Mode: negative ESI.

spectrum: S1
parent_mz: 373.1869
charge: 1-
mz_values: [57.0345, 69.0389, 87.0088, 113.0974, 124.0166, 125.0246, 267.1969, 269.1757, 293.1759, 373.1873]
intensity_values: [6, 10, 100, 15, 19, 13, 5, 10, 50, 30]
assignment: ["C3H5O-", null, "C3H3O3-", "C7H13O-", "C6H4O3-•", "C6H5O3-", "C16H27O3-", "C15H25O4-", "C17H25O4-", "C18H29O8- precursor"]
Ion C18H29O8-, likely [M-H]- of C18H30O8; structure open. Class: Carboxylic acids and derivatives. Estimated probability 1.00. Energy setting: 27.5.
Candidates for C18H30O8 [M-H]-, with the chance of each: CCCCCC(=O)CCCCCCC(C(=O)O)C(O)(CC(=O)O)C(=O)O (in silico) 0.18; 2-hydroxy-4-oxopentadecane-1,2,3-tricarboxylic acid, CCCCCCCCCCCC(=O)C(C(=O)O)C(O)(CC(=O)O)C(=O)O 0.04; other 0.78

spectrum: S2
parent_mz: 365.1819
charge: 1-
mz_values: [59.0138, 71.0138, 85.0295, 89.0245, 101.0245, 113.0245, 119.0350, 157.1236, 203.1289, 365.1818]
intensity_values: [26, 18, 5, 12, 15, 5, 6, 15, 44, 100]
assignment: ["C2H3O2-", "C3H3O2-", "C4H5O2-", "C3H5O3-", "C4H5O3-", "C5H5O3-", "C4H7O4-", "C9H17O2-", "C10H19O4-", "C16H29O9- precursor"]
Ion C16H29O9-, likely [M-H]- of C16H30O9; structure open. Estimated probability 0.99. Energy setting: 27.5.

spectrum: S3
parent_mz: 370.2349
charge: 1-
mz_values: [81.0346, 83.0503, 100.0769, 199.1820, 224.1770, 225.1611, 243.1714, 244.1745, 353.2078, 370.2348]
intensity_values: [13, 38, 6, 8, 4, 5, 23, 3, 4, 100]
assignment: ["C5H5O-", "C5H7O-", "C5H10NO-", "C11H23N2O-", "C12H22N3O-", "C12H21N2O2-", "C12H23N2O3-", null, "C18H29N2O5-", "C18H32N3O5- precursor"]
Ion C18H32N3O5-; neutral C18H33N3O5, RDBE 4; structure open. Energy setting: 27.5.

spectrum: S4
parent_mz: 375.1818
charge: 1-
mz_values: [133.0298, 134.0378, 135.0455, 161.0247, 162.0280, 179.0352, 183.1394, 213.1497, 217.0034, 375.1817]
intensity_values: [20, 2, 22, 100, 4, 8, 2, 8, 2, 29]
assignment: ["C8H5O2-", null, "C8H7O2-", "C9H5O3-", null, "C9H7O4-", null, "C12H21O3-", null, "C21H27O6- precursor"]
Ion C21H27O6-, likely [M-H]- of C21H28O6; structure open. Estimated probability 0.99. Energy setting: 27.5.

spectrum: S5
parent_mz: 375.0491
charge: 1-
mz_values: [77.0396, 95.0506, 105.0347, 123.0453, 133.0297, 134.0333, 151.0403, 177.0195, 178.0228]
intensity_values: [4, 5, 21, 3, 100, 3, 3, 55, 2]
assignment: [null, "C6H7O-", "C7H5O-", null, "C8H5O2-", null, null, "C9H5O4-", null]
Ion C15H16ClO9-, likely [M+Cl]- of C15H16O9; structure open. Estimated probability 0.95. Energy setting: 27.5.
Candidates for C15H16O9 [M+Cl]-, with the chance of each: Esculin, O=c1ccc2cc(OC3OC(CO)C(O)C(O)C3O)c(O)cc2o1 0.22; O=c1ccc2cc(OC3OC(CO)C(O)C(O)C3O)cc(O)c2o1 0.16; Cichoriin, O=c1ccc2cc(O)c(OC3OC(CO)C(O)C(O)C3O)cc2o1 0.07; O=c1cc(OC2OC(CO)C(O)C(O)C2O)c2cccc(O)c2o1 0.05; O=c1ccc2c(O)cc(OC3OC(CO)C(O)C(O)C3O)cc2o1 0.04; other 0.46

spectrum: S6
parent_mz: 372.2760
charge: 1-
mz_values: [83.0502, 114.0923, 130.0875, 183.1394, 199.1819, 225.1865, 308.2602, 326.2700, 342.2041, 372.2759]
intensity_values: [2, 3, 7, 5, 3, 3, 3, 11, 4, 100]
assignment: ["C5H7O-", "C6H12NO-", "C6H12NO2-", "C11H19O2-", null, "C14H25O2-", "C19H34NO2-", "C19H36NO3-", null, "C20H38NO5- precursor"]
The ion is C20H38NO5-. Estimated probability 0.92. Energy setting: 27.5.

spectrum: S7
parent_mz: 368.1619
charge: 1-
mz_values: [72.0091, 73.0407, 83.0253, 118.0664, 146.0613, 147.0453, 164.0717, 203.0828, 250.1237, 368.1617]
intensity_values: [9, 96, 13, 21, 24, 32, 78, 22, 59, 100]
assignment: ["C2H2NO2-", "C2H5N2O-", "C3H3N2O-", "C8H8N-", "C9H8NO-", "C9H7O2-", "C9H10NO2-", "C11H11N2O2-", "C17H16NO-", "C20H22N3O4- precursor"]
The ion is C20H22N3O4-. Estimated probability 1.00. Energy setting: 27.5.

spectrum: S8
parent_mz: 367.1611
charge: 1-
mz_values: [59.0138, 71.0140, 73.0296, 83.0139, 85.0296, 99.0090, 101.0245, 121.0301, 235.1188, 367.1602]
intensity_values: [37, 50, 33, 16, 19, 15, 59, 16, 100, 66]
assignment: ["C2H3O2-", "C3H3O2-", "C3H5O2-", "C4H3O2-", "C4H5O2-", "C4H3O3-", "C4H5O3-", "C7H5O2-", "C10H19O6-", "C15H27O10- precursor"]
The ion is C15H27O10-. Estimated probability 1.00. Energy setting: 27.5.

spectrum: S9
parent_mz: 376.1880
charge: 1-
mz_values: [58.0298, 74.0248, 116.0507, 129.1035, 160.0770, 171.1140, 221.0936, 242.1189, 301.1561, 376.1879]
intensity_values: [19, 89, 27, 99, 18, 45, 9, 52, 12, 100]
assignment: ["C2H4NO-", "C2H4NO2-", "C8H6N-", "C6H13N2O-", "C10H10NO-", "C8H15N2O2-", "C11H13N2O3-", "C15H16NO2-", "C17H21N2O3-", "C19H26N3O5- precursor"]
Ion C19H26N3O5-, likely [M-H]- of C19H27N3O5; structure open. Estimated probability 1.00. Energy setting: 27.5.
Candidates for C19H27N3O5 [M-H]-, with the chance of each: CC(=O)NC(CC(C)C)C(=O)NC(Cc1ccccc1)C(=O)NCC(=O)O 0.49; other 0.51

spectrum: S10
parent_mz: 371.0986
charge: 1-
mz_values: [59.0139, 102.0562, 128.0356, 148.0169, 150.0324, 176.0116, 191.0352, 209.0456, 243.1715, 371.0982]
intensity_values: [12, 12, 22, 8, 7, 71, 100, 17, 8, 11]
assignment: ["C2H3O2-", null, null, null, null, null, "C10H7O4-", "C10H9O5-", null, "C16H19O10- precursor"]
Ion C16H19O10-, likely [M-H]- of C16H20O10; structure open. Class: Cinnamic acids and derivatives. Estimated probability 1.00. Energy setting: 27.5.

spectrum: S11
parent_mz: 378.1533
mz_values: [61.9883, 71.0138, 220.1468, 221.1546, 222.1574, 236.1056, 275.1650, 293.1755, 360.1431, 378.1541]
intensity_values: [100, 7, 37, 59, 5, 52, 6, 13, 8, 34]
No confident match or formula. Energy setting: 27.5.

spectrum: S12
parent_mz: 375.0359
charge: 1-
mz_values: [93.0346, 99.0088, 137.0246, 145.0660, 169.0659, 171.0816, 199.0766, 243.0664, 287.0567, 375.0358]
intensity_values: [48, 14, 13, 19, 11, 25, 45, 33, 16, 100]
assignment: ["C6H5O-", "C4H3O3-", "C7H5O3-", null, null, null, null, "C14H11O4-", "C15H11O6-", "C17H11O10- precursor"]
Ion formula probably C17H11O10-. Estimated probability 0.81. Energy setting: 27.5.

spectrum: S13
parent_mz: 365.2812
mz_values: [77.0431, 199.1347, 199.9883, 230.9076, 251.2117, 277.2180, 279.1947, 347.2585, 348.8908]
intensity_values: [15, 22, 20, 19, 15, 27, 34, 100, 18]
No annotation. Energy setting: 27.5.

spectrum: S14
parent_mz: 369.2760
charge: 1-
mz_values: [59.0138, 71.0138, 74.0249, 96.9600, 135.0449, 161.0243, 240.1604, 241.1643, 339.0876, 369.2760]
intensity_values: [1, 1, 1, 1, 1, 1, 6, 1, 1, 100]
assignment: ["C2H3O2-", "C3H3O2-", "C2H4NO2-", null, "C8H7O2-", "C9H5O3-", "C13H22NO3-", null, null, "C20H37N2O4- precursor"]
Ion formula probably C20H37N2O4-. Estimated probability 0.80. Energy setting: 27.5.

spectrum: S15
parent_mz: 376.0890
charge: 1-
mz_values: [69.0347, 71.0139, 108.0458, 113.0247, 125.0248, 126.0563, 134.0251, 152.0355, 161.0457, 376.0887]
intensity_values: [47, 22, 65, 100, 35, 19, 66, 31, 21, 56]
assignment: ["C4H5O-", "C3H3O2-", "C6H6NO-", "C5H5O3-", "C6H5O3-", "C6H8NO2-", "C7H4NO2-", "C7H6NO3-", "C6H9O5-", "C14H18NO11- precursor"]
Ion C14H18NO11-, likely [M-H]- of C14H19NO11; structure open. Estimated probability 0.97. Energy setting: 27.5.

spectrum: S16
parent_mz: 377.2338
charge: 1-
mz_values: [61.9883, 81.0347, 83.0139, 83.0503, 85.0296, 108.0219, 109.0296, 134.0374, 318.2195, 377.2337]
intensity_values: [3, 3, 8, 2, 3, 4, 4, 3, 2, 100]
assignment: [null, "C5H5O-", "C4H3O2-", "C5H7O-", "C4H5O2-", "C6H4O2-•", "C6H5O2-", "C8H6O2-•", null, "C22H33O5- precursor"]
The ion is C22H33O5-. Estimated probability 0.99. Energy setting: 27.5.

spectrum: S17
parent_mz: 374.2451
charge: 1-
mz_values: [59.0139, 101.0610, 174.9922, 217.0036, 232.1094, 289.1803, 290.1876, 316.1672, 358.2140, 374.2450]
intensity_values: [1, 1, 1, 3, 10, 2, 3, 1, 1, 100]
assignment: ["C2H3O2-", "C5H9O2-", null, null, "C12H14N3O2-", "C16H23N3O2-•", "C16H24N3O2-", "C17H22N3O3-", "C20H28N3O3-", "C21H32N3O3- precursor"]
Ion C21H32N3O3-, likely [M-H]- of C21H33N3O3; structure open. Class: Benzene and substituted derivatives. Estimated probability 0.80. Energy setting: 27.5.
Candidates for C21H33N3O3 [M-H]-, with the chance of each: CC(C)(C)C(=O)Nc1cc(NC(=O)C(C)(C)C)cc(NC(=O)C(C)(C)C)c1 0.47; CC(C)(C)C(=O)Nc1ccc(NC(=O)C(C)(C)C)c(NC(=O)C(C)(C)C)c1 0.04; N-[3,5-bis(2-methylbutanoylamino)phenyl]-2-methylbutanamide, CCC(C)C(=O)Nc1cc(NC(=O)C(C)CC)cc(NC(=O)C(C)CC)c1 0.04; other 0.45

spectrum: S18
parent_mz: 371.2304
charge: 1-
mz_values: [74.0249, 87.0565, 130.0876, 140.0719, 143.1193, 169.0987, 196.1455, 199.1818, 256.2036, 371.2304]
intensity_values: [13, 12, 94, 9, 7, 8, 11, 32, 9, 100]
assignment: ["C2H4NO2-", "C3H7N2O-", "C6H12NO2-", "C7H10NO2-", "C7H15N2O-", "C8H13N2O2-", "C10H18N3O-", "C11H23N2O-", "C13H26N3O2-", "C17H31N4O5- precursor"]
Ion C17H31N4O5-, likely [M-H]- of C17H32N4O5; structure open. Estimated probability 0.96. Energy setting: 27.5.

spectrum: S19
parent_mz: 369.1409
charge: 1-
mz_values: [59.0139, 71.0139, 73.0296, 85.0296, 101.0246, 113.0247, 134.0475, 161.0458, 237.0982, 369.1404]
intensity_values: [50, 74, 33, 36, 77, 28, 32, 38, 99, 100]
assignment: ["C2H3O2-", "C3H3O2-", "C3H5O2-", "C4H5O2-", "C4H5O3-", "C5H5O3-", null, "C6H9O5-", "C9H17O7-", "C14H25O11- precursor"]
The ion is C14H25O11-. Estimated probability 1.00. Energy setting: 27.5.

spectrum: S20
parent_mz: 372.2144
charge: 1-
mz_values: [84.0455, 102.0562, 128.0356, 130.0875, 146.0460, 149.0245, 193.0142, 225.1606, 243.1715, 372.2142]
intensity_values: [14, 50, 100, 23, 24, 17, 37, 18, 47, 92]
assignment: ["C4H6NO-", "C4H8NO2-", "C5H6NO3-", "C6H12NO2-", "C5H8NO4-", "C8H5O3-", "C9H5O5-", "C12H21N2O2-", "C12H23N2O3-", "C17H30N3O6- precursor"]
Ion C17H30N3O6-, likely [M-H]- of C17H31N3O6; structure open. Estimated probability 0.96. Energy setting: 27.5.
Candidates for C17H31N3O6 [M-H]-, with the chance of each: Leu-Leu-Glu, CC(C)CC(N)C(=O)NC(CC(C)C)C(=O)NC(CCC(=O)O)C(=O)O 0.10; Ile-Leu-Glu, CCC(C)C(N)C(=O)NC(CC(C)C)C(=O)NC(CCC(=O)O)C(=O)O 0.06; Ile-Ile-Glu, CCC(C)C(N)C(=O)NC(C(=O)NC(CCC(=O)O)C(=O)O)C(C)CC 0.03; other 0.81

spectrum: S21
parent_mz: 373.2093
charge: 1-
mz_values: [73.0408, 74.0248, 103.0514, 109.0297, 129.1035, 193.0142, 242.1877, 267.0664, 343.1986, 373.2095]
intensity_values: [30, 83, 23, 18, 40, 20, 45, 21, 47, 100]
assignment: ["C2H5N2O-", "C2H4NO2-", "C3H7N2O2-", "C6H5O2-", "C6H13N2O-", "C9H5O5-", "C12H24N3O2-", null, "C15H27N4O5-", "C16H29N4O6- precursor"]
Ion C16H29N4O6-, likely [M-H]- of C16H30N4O6; structure open. Estimated probability 0.99. Energy setting: 27.5.

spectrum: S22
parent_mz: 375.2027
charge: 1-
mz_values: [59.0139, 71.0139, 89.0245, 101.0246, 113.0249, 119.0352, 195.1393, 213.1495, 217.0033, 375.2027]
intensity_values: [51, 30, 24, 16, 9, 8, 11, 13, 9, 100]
assignment: ["C2H3O2-", "C3H3O2-", "C3H5O3-", "C4H5O3-", "C5H5O3-", "C4H7O4-", "C12H19O2-", "C12H21O3-", null, "C18H31O8- precursor"]
The ion is C18H31O8-. Estimated probability 1.00. Energy setting: 27.5.

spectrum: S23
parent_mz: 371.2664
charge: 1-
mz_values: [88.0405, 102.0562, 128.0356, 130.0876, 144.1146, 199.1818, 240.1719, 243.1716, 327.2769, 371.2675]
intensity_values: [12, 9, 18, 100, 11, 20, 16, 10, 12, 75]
assignment: ["C3H6NO2-", "C4H8NO2-", "C5H6NO3-", "C6H12NO2-", "C6H14N3O-", "C11H23N2O-", "C12H22N3O2-", "C12H23N2O3-", "C17H35N4O2-", "C18H35N4O4- precursor"]
Ion C18H35N4O4-, likely [M-H]- of C18H36N4O4; structure open. Estimated probability 1.00. Energy setting: 27.5.

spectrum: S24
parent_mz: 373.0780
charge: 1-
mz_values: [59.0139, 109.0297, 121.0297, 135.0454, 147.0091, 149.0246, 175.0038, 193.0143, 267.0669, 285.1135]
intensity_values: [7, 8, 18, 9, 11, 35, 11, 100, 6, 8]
assignment: ["C2H3O2-", "C6H5O2-", "C7H5O2-", "C8H7O2-", null, "C8H5O3-", null, "C9H5O5-", null, null]
Ion C15H17O11-, likely [M-H]- of C15H18O11; structure open. Estimated probability 0.98. Energy setting: 27.5.

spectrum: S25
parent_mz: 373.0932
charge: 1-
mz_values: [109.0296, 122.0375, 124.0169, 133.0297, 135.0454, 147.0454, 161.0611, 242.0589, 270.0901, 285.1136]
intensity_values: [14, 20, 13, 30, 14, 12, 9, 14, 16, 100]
assignment: ["C6H5O2-", "C7H6O2-•", "C6H4O3-•", "C8H5O2-", "C8H7O2-", "C9H7O2-", "C10H9O2-", "C14H10O4-•", "C16H14O4-•", "C17H17O4-"]
Ion C19H17O8-, likely [M-H]- of C19H18O8; structure open. Estimated probability 0.99. Energy setting: 27.5.
Candidates for C19H18O8 [M-H]-, with the chance of each: COc1cc(C2C(C(=O)O)C(C(=O)O)C2c2ccc(O)c(O)c2)ccc1O (in silico) 0.12; COc1cc(C2CC3(C(=O)O)CC(C=CC(=O)O)=CC(O)=C3O2)ccc1O 0.04; other 0.84

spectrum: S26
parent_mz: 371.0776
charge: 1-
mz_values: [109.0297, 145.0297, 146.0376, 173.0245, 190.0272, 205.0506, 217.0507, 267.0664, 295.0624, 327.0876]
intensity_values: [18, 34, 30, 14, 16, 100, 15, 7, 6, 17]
assignment: ["C6H5O2-", "C9H5O2-", "C9H6O2-•", null, "C10H6O4-•", "C11H9O4-", "C12H9O4-", "C16H11O4-", "C17H11O5-", "C18H15O6-"]
Ion C19H15O8-, likely [M-H]- of C19H16O8; structure open. Estimated probability 0.97. Energy setting: 27.5.
Candidates for C19H16O8 [M-H]-, with the chance of each: COC(=O)C1OC(=O)C(=Cc2ccc(O)c(O)c2)C1c1ccc(O)c(O)c1 0.07; COC(=O)C1C(=Cc2ccc(O)c(O)c2)C(=O)OC1c1ccc(O)c(O)c1 (in silico) 0.07; other 0.86

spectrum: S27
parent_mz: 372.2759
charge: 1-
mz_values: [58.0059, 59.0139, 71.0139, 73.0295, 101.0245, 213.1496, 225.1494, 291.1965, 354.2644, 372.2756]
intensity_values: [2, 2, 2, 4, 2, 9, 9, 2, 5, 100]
assignment: [null, "C2H3O2-", "C3H3O2-", "C3H5O2-", "C4H5O3-", "C12H21O3-", "C13H21O3-", "C18H27O3-", null, "C20H38NO5- precursor"]
The ion is C20H38NO5-. Estimated probability 0.99. Energy setting: 27.5.

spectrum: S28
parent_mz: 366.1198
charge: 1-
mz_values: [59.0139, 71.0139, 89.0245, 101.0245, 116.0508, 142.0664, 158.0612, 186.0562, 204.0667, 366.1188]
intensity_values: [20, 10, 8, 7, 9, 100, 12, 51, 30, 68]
assignment: ["C2H3O2-", "C3H3O2-", "C3H5O3-", "C4H5O3-", "C8H6N-", "C10H8N-", "C10H8NO-", "C11H8NO2-", "C11H10NO3-", "C17H20NO8- precursor"]
Ion C17H20NO8-, likely [M-H]- of C17H21NO8; structure open. Estimated probability 1.00. Energy setting: 27.5.
Candidates for C17H21NO8 [M-H]-, with the chance of each: O=C(O)C(Cc1c[nH]c2ccccc12)OC1OC(CO)C(O)C(O)C1O (in silico) 0.22; O=C(OC1OC(CO)C(O)C(O)C1O)C(O)Cc1cc2ccccc2[nH]1 0.05; other 0.73

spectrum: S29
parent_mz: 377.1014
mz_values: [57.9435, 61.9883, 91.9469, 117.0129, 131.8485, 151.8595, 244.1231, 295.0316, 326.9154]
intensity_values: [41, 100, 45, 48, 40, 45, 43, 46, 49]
Unassigned. Energy setting: 27.5.

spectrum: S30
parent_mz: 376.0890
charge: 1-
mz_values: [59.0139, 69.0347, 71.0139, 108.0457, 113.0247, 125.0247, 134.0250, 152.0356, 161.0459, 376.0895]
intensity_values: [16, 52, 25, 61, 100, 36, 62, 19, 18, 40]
assignment: ["C2H3O2-", "C4H5O-", "C3H3O2-", "C6H6NO-", "C5H5O3-", "C6H5O3-", "C7H4NO2-", "C7H6NO3-", "C6H9O5-", "C14H18NO11- precursor"]
Ion C14H18NO11-, likely [M-H]- of C14H19NO11; structure open. Estimated probability 0.97. Energy setting: 27.5.

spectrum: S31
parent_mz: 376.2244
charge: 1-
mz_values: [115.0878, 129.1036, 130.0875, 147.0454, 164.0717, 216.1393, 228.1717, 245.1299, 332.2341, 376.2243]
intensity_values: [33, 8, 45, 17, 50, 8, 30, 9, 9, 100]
assignment: ["C5H11N2O-", "C6H13N2O-", "C6H12NO2-", "C9H7O2-", "C9H10NO2-", "C14H18NO-", "C11H22N3O2-", "C14H17N2O2-", "C19H30N3O2-", "C20H30N3O4- precursor"]
The ion is C20H30N3O4-. Class: Polypeptides. Estimated probability 1.00. Energy setting: 27.5.

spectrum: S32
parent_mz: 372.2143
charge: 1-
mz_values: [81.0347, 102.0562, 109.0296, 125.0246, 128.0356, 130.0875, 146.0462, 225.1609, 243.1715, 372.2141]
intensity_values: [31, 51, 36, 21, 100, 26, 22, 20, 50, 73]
assignment: ["C5H5O-", "C4H8NO2-", "C6H5O2-", "C6H5O3-", "C5H6NO3-", "C6H12NO2-", "C5H8NO4-", "C12H21N2O2-", "C12H23N2O3-", "C17H30N3O6- precursor"]
The ion is C17H30N3O6-. Estimated probability 1.00. Energy setting: 27.5.

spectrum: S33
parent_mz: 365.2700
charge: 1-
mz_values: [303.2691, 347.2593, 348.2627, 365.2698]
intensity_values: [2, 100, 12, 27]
assignment: [null, "C22H35O3-", null, "C22H37O4- precursor"]
The ion is C22H37O4-. Class: Fatty Acyls. Estimated probability 1.00. Energy setting: 27.5.

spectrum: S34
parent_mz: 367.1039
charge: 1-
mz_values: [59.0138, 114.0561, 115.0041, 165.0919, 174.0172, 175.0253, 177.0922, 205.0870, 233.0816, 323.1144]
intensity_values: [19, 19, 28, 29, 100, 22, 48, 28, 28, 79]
assignment: ["C2H3O2-", null, "C4H3O4-", "C10H13O2-", "C6H6O6-•", "C6H7O6-", "C11H13O2-", "C12H13O3-", "C13H13O4-", "C16H19O7-"]
Ion formula probably C17H19O9-. Estimated probability 0.81. Energy setting: 27.5.

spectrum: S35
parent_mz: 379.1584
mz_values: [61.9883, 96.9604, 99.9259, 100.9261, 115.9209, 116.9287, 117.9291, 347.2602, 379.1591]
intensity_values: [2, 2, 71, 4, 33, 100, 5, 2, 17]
Unassigned. Energy setting: 27.5.

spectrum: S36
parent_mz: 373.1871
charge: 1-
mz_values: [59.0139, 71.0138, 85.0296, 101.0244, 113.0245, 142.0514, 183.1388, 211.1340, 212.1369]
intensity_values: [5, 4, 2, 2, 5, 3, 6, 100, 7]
assignment: ["C2H3O2-", "C3H3O2-", null, null, "C5H5O3-", null, "C11H19O2-", "C12H19O3-", null]
Ion C18H29O8-, likely [M-H]- of C18H30O8; structure open. Estimated probability 0.96. Energy setting: 27.5.

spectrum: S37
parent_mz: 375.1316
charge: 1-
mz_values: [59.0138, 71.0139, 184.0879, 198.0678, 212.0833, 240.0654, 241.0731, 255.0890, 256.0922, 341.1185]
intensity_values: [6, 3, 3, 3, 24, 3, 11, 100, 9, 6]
assignment: ["C2H3O2-", "C3H3O2-", "C11H10N3-", "C11H8N3O-", "C12H10N3O-", null, null, null, null, null]
Level 2: Riboflavin | C17H20N4O6 | [M-H]- | Cc1cc2nc3c(=O)[nH]c(=O)nc-3n(CC(O)C(O)C(O)CO)c2cc1C. (Organoheterocyclic compounds > Pteridines and derivatives). Energy setting: 27.5.

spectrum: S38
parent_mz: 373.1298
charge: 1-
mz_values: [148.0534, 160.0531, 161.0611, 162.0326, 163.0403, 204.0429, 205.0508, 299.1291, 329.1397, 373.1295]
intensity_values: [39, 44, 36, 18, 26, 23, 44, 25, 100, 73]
assignment: ["C9H8O2-•", "C10H8O2-•", "C10H9O2-", "C9H6O3-•", "C9H7O3-", "C11H8O4-•", "C11H9O4-", "C18H19O4-", "C19H21O5-", "C20H21O7- precursor"]
Ion C20H21O7-, likely [M-H]- of C20H22O7; structure open. Estimated probability 0.99. Energy setting: 27.5.
Candidates for C20H22O7 [M-H]-, with the chance of each: Nortrachelogenin, COc1cc(CC2COC(=O)C2(O)Cc2ccc(O)c(OC)c2)ccc1O 0.15; isohydroxymatairesinol, COc1cc(CC2C(=O)OC(c3ccc(O)c(OC)c3)C2CO)ccc1O 0.04; other 0.81
